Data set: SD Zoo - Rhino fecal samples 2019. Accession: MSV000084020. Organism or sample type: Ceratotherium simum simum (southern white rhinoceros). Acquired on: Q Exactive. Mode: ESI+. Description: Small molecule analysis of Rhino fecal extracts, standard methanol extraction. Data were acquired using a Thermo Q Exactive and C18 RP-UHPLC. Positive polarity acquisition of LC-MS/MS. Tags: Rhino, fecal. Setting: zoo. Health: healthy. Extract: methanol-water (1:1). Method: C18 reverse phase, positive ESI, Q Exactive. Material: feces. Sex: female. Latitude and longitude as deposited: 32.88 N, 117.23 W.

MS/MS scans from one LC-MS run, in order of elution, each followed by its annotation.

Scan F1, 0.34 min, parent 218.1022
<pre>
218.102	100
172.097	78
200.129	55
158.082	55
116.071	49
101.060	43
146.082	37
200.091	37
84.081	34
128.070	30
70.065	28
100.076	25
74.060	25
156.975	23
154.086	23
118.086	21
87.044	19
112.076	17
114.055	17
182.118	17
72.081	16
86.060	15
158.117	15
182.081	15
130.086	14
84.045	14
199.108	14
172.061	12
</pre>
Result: C9H16NO5+; most likely C9H15NO5 as [M+H]+. No structure assigned. (p = 0.94).
Peak formulas, by exact mass: 218.102: C9H16NO5+ precursor; 200.091: C9H14NO4+ (H2O lost); 182.081: C9H12NO3+ (2 H2O lost); 172.097: C8H14NO3+ (CH2O2 lost); 172.061: C7H10NO4+ (C2H6O lost); 158.082: C7H12NO3+ (C2H4O2 lost); 154.086: C8H12NO2+ (CH2O2 + H2O lost); 146.082: C6H12NO3+ (C3H4O2 lost); 130.086: C6H12NO2+ (C3H4O3 lost); 128.070: C6H10NO2+ (C3H6O3 lost); 118.086: C5H12NO2+; 116.071: C5H10NO2+; 114.055: C5H8NO2+; 112.076: C6H10NO+; 101.060: C5H9O2+; 100.076: C5H10NO+; 87.044: C4H7O2+; 86.060: C4H8NO+; 84.081: C5H10N+; 84.045: C4H6NO+; 74.060: C3H8NO+; 72.081: C4H10N+; 70.065: C4H8N+

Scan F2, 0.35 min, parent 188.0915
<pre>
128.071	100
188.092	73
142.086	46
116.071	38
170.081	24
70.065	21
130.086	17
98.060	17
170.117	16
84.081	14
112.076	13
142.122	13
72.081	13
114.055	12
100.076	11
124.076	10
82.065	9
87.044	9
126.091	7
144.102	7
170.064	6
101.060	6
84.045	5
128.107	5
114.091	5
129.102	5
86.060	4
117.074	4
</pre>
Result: The ion is C8H14NO4+. (p = 1.00).
Peak formulas, by exact mass: 188.092: C8H14NO4+ precursor; 170.081: C8H12NO3+ (H2O lost); 144.102: C7H14NO2+ (CO2 lost); 142.086: C7H12NO2+ (CH2O2 lost); 130.086: C6H12NO2+ (C2H2O2 lost); 128.071: C6H10NO2+ (C2H4O2 lost); 126.091: C7H12NO+ (CH2O3 lost); 124.076: C7H10NO+ (CH2O2 + H2O lost); 116.071: C5H10NO2+ (C3H4O2 lost); 114.091: C6H12NO+ (C2H2O3 lost); 114.055: C5H8NO2+ (C3H6O2 lost); 112.076: C6H10NO+ (C2H4O3 lost); 101.060: C5H9O2+ (C3H5NO2 lost); 100.076: C5H10NO+ (C3H4O3 lost); 98.060: C5H8NO+ (C3H6O3 lost); 87.044: C4H7O2+; 86.060: C4H8NO+; 84.081: C5H10N+; 84.045: C4H6NO+; 82.065: C5H8N+; 72.081: C4H10N+; 70.065: C4H8N+

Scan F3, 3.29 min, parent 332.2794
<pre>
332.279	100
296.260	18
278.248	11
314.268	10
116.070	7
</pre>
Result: C18H38NO4+; most likely C18H37NO4 as [M+H]+. No structure assigned. (p = 0.96).
Peak formulas, by exact mass: 332.279: C18H38NO4+ precursor; 314.268: C18H36NO3+ (H2O lost); 296.260: C18H34NO2+ (2 H2O lost); 278.248: C18H32NO+ (3 H2O lost); 116.070: C5H10NO2+
Possible structures for C18H37NO4 [M+H]+ (probability): batzellaside A, CCCCCCCCCCC(O)CC1CC(O)C(O)C(CO)N1: 5%; CCCCCCCCCCCCC(O)C1NC(CO)C(O)C1O: 5%; something else: 90%

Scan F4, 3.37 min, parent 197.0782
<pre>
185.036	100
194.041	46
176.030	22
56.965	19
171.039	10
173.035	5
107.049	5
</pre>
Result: No annotation.

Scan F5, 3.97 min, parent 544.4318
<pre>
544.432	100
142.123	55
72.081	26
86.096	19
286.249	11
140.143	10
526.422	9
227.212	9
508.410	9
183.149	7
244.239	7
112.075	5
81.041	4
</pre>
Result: C29H58N3O6+; most likely C29H57N3O6 as [M+H]+. No structure assigned. (p = 0.73).
Peak formulas, by exact mass: 544.432: C29H58N3O6+ precursor; 526.422: C29H56N3O5+ (H2O lost); 508.410: C29H54N3O4+ (2 H2O lost); 286.249: C15H32N3O2+; 244.239: C13H30N3O+; 227.212: C13H27N2O+; 183.149: C10H19N2O+; 142.123: C8H16NO+; 140.143: C9H18N+; 112.075: C6H10NO+; 86.096: C5H12N+; 72.081: C4H10N+

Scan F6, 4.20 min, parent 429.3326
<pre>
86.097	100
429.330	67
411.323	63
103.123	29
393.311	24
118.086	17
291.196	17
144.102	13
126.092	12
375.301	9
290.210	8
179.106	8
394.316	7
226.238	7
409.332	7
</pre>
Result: Best ion formula, uncertain: C23H45N2O5+. (p = 0.70).
Peak formulas, by exact mass: 429.330: C23H45N2O5+ precursor; 411.323: C23H43N2O4+ (H2O lost); 393.311: C23H41N2O3+ (2 H2O lost); 375.301: C23H39N2O2+ (3 H2O lost); 179.106: C11H15O2+; 144.102: C7H14NO2+; 126.092: C7H12NO+; 118.086: C5H12NO2+; 103.123: C5H15N2+; 86.097: C5H12N+
Possible structures for C23H44N2O5 [M+H]+ (probability): NCCCCCNC(=O)CCCCCCCC(O)C(O)CC=CCCCCC(=O)O (in silico): 7%; CCNCC(O)(CCCCCCCC(CC=O)CC1CCC(O)C(C)N1)CC(=O)O: 4%; something else: 89%

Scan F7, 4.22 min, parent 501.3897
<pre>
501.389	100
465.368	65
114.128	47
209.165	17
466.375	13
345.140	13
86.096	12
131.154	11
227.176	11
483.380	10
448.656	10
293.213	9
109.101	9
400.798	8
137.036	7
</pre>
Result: Best ion formula, uncertain: C27H53N2O6+. (p = 0.79).
Peak formulas, by exact mass: 501.389: C27H53N2O6+ precursor; 483.380: C27H51N2O5+ (H2O lost); 466.375: C27H50N2O4+•; 465.368: C27H49N2O4+ (2 H2O lost); 227.176: C12H23N2O2+; 209.165: C12H21N2O+; 131.154: C7H19N2+; 114.128: C7H16N+; 109.101: C8H13+; 86.096: C5H12N+

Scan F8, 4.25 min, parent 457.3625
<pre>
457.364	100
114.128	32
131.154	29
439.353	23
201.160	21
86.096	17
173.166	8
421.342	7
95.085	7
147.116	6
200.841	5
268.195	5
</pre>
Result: Ion C25H49N2O5+; neutral C25H48N2O5, RDBE 3; structure open.
Peak formulas, by exact mass: 457.364: C25H49N2O5+ precursor; 439.353: C25H47N2O4+ (H2O lost); 421.342: C25H45N2O3+ (2 H2O lost); 201.160: C10H21N2O2+; 173.166: C9H21N2O+; 147.116: C11H15+; 131.154: C7H19N2+; 114.128: C7H16N+; 95.085: C7H11+; 86.096: C5H12N+
